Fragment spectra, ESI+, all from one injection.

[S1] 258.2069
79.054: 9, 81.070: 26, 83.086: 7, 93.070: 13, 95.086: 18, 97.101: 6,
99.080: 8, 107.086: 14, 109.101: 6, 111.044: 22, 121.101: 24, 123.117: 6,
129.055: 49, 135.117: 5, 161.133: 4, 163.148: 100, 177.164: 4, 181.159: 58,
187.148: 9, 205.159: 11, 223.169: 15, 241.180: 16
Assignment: Ion formula C14H28NO3+; adduct and structure open. Estimated probability 1.00. Eluted at 301 s.

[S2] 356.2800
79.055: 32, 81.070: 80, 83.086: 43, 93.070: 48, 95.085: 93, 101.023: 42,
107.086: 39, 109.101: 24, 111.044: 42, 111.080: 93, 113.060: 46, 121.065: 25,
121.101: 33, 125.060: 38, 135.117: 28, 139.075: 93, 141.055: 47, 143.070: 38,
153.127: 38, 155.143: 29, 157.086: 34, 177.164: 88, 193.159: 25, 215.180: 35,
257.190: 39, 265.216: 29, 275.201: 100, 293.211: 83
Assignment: Best ion formula, uncertain: C20H38NO4+. Estimated probability 0.63. Eluted at 320 s.

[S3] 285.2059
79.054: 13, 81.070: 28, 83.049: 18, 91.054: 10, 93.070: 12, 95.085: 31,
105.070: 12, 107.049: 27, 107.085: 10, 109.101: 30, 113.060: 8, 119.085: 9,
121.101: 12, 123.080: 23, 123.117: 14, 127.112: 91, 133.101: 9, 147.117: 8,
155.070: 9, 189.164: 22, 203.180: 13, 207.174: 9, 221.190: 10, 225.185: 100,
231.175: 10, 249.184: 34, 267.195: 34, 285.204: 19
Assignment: Ion formula C16H29O4+; adduct and structure open. Estimated probability 0.99. Eluted at 292 s.

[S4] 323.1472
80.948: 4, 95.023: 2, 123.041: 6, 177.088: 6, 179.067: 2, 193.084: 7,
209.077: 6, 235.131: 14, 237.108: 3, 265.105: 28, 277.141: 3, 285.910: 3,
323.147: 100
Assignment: Main product ions: 265.105 C12H18NaO5+, 235.131 C12H20NaO3+, 193.084 C9H14NaO3+, 123.041 C5H8NaO2+. Likely formula C15H24O6 ([M+Na]+, ion C15H24NaO6+). Estimated probability 0.95. Eluted at 437 s.

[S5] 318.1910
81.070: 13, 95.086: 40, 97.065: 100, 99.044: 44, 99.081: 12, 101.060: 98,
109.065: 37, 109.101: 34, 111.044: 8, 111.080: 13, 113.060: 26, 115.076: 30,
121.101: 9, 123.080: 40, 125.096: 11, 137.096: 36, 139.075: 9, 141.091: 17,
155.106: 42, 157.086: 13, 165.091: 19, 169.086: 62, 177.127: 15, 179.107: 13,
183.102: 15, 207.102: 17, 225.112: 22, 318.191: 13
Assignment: Likely formula C15H24O6 ([M+NH4]+, ion C15H28NO6+). Estimated probability 0.92. Eluted at 350 s.

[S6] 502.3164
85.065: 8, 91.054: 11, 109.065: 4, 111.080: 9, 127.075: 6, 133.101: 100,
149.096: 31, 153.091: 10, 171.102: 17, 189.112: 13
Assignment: C29H40O6, [M+NH4]+: CCCc1ccc(C2OC(C(O)CO)C3OC(c4ccc(CCC)cc4)OC(CCC)C3O2)cc1 or an isomer (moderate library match). Belongs to Benzenoids > Benzene and substituted derivatives. Eluted at 330 s.

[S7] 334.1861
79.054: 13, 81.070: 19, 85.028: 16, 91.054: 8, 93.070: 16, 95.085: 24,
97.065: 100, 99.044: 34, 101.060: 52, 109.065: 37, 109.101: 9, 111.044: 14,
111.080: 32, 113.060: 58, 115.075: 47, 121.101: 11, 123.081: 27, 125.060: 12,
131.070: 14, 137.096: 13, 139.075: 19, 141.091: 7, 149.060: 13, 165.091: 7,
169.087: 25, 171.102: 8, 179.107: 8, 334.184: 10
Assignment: Peaks explained: 115.075 C6H11O2+, 113.060 C6H9O2+, 101.060 C5H9O2+, 97.065 C6H9O+. Likely formula C15H24O7 ([M+NH4]+, ion C15H28NO7+). Estimated probability 0.92. Eluted at 346 s.

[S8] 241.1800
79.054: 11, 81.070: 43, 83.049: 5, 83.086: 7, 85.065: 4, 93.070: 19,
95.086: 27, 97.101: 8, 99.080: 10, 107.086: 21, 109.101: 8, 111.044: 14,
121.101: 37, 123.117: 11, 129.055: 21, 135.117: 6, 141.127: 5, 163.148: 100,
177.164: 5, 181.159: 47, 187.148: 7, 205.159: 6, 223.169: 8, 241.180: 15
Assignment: Fragments: 181.159 C12H21O+, 163.148 C12H19+, 81.070 C6H9+. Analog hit: FA 12:1;O | [M+H]+ | delta +26.0157 | +C2H2. So [M+H]+ of C14H24O3. Most simply C2H2 more (two carbons and a double bond), position undetermined. The formula is firmer than the structure. Eluted at 300 s.

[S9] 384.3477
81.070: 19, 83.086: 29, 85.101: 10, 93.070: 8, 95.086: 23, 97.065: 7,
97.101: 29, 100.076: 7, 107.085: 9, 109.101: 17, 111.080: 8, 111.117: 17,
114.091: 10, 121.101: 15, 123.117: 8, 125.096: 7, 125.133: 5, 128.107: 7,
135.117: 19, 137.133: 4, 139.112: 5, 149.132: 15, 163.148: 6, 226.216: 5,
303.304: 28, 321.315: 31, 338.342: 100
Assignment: Likely formula C23H45NO3 ([M+H]+, ion C23H46NO3+). Estimated probability 0.98. Eluted at 349 s.
Ranked candidates for C23H45NO3 [M+H]+: 23-amino-23-oxotricosanoic acid, NC(=O)CCCCCCCCCCCCCCCCCCCCCC(=O)O 0.14; something else 0.86

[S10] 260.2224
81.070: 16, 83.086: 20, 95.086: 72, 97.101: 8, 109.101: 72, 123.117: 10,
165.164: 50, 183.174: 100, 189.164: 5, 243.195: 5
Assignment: Assigned ions: 183.174 C12H23O+, 165.164 C12H21+, 109.101 C8H13+, 95.086 C7H11+. Ion formula C14H30NO3+; adduct and structure open. Estimated probability 1.00. Eluted at 314 s.

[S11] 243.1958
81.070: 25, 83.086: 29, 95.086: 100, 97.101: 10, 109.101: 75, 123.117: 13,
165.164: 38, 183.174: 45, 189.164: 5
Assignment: Ion formula C14H27O3+; adduct and structure open. Estimated probability 1.00. Eluted at 312 s.
Ranked candidates for C14H26O3 [M+H]+: [(Z)-12-hydroxydodec-9-enyl] acetate, CC(=O)OCCCCCCCCC=CCCO 0.15; something else 0.85

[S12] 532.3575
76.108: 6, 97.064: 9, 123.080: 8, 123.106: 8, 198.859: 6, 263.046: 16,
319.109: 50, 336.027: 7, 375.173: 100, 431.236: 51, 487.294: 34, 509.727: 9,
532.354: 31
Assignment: Not annotated. Eluted at 363 s.

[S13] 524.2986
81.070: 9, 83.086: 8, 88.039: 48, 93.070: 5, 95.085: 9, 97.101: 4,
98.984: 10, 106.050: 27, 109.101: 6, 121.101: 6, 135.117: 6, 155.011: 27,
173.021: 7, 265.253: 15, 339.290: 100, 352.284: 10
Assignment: [M+H]+ of C24H46NO9P. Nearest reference: LPS 18:1; the fit is partial. The chain is known only by its carbons and double bonds. Compound class: lysophosphatidylserine. Eluted at 309 s.

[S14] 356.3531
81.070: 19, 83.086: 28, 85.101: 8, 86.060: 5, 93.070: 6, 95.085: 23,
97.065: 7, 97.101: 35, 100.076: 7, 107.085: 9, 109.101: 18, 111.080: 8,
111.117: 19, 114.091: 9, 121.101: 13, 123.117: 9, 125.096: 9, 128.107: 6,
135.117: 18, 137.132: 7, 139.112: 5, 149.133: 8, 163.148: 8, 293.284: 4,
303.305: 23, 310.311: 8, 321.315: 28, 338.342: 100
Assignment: Fragments: 338.342 C22H44NO+, 321.315 C22H41O+, 303.305 C22H39+, 97.101 C7H13+, 95.085 C7H11+, 83.086 C6H11+. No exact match. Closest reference: FA 22:1 ([M+H]+ 339.3258), shifted by +17.0265 (+H3N). Ion formula C22H46NO2+. The formula is firmer than the structure. Eluted at 338 s.

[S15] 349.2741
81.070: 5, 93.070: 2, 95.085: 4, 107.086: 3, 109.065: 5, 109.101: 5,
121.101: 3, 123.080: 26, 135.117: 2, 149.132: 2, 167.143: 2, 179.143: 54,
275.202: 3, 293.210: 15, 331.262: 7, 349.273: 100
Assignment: Fragment formulas: 293.210 C18H29O3+, 179.143 C12H19O+, 123.080 C8H11O+, 109.065 C7H9O+. Ion formula C22H37O3+; adduct and structure open. Estimated probability 0.99. Eluted at 325 s.

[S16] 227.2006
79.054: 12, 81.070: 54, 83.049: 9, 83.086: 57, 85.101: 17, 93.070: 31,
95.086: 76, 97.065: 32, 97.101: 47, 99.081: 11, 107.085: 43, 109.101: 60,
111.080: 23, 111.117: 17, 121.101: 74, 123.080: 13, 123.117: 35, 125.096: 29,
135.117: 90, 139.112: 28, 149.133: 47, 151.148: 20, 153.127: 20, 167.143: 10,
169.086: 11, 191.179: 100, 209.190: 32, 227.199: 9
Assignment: Likely formula C14H26O2 ([M+H]+, ion C14H27O2+). Estimated probability 0.95. Eluted at 300 s.
Ranked candidates: delta-Tetradecalactone, CCCCCCCCCC1CCCC(=O)O1 as [M+H]+ 0.25; gamma-Tetradecalactone, CCCCCCCCCCC1CCC(=O)O1 as [M+H]+ 0.07; hydroxytetradecanoate, CCCCCCCCCCCC(O)CC(=O)O as [M+H-H2O]+ 0.06; something else 0.62

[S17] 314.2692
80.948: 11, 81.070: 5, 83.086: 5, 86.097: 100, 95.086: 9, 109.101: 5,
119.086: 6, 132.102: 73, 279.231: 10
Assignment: Assigned ions: 279.231 C18H31O2+, 132.102 C6H14NO2+, 86.097 C5H12N+. Ion formula C18H36NO3+; adduct and structure open. Likely class: Carboxylic acids and derivatives. Estimated probability 1.00. Eluted at 322 s.

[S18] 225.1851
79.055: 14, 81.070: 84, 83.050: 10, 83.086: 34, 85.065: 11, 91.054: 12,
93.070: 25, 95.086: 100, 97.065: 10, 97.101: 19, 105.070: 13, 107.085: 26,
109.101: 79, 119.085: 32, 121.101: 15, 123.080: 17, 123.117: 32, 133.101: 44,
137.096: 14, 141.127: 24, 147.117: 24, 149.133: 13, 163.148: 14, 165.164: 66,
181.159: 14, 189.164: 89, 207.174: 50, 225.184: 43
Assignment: Ion formula C14H25O2+; adduct and structure open. Estimated probability 1.00. Eluted at 312 s.

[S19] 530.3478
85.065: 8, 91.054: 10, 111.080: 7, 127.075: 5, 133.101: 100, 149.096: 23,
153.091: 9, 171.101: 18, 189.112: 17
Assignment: Ion formula C31H48NO6+; adduct and structure open. Likely class: Benzene and substituted derivatives. Estimated probability 0.97. Eluted at 331 s.

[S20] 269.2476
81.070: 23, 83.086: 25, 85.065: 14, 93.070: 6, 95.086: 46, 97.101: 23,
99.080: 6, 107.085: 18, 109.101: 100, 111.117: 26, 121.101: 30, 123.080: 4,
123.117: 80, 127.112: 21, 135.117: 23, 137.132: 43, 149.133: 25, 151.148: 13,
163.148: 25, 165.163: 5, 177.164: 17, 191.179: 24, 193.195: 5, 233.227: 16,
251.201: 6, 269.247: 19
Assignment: Likely formula C17H32O2 ([M+H]+, ion C17H33O2+). Estimated probability 0.83. Eluted at 319 s.

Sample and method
Species: Pseudomonas psychrophila
MS platform: Q Exactive
Preparation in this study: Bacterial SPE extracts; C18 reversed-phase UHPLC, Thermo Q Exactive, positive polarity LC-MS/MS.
Dose: 3 mM
Method: C18 RP, positive, Q Exactive
Treatment: 3 mM iron added
Data set: Pseudomonas psychrophila strain JB418 W and M
